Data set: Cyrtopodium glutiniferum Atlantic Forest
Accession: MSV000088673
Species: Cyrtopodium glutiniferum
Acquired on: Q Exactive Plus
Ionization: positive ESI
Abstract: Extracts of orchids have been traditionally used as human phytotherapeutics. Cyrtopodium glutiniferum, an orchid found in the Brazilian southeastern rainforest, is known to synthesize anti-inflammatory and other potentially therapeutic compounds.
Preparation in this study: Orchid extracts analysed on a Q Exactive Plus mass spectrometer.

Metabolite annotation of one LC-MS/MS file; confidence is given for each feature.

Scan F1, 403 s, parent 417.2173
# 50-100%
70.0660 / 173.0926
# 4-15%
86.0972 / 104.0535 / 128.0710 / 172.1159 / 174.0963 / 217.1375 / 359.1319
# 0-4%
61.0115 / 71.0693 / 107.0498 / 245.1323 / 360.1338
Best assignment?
Ion C18H33N4O5S+, likely [M+H]+ of C18H32N4O5S; structure open. Likely class: Carboxylic acids and derivatives.
Possible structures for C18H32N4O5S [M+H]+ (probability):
CSCCC(N)C(=O)NC(CC(C)C)C(=O)N1CCCC1C(=O)NCC(=O)O (in silico), p=0.09
CCC(C)C(NC(=O)C(N)CCSC)C(=O)N1CCCC1C(=O)NCC(=O)O (in silico), p=0.05
something else, p=0.86

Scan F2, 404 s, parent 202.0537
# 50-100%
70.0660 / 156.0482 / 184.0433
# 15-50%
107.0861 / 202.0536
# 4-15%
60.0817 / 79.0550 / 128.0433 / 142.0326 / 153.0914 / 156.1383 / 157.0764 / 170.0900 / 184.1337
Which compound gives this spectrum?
Ion C8H12NO3S+, likely [M+H]+ of C8H11NO3S; structure open.

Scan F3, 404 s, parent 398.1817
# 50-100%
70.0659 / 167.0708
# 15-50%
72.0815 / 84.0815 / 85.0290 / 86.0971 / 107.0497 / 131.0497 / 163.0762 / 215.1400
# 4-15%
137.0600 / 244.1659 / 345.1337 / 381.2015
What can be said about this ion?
Formula only (level 4): ion C19H28NO8+; adduct uncertain.

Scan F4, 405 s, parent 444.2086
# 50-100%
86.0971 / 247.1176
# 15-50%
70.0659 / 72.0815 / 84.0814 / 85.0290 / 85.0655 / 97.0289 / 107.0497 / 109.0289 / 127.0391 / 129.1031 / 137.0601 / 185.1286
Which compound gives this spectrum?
The ion is C17H34NO12+.

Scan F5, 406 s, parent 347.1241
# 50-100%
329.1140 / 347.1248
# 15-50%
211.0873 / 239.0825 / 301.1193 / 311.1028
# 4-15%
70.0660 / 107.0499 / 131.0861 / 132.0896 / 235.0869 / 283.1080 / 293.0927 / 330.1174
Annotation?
Ion C17H19N2O6+, likely [M+H]+ of C17H18N2O6; structure open.
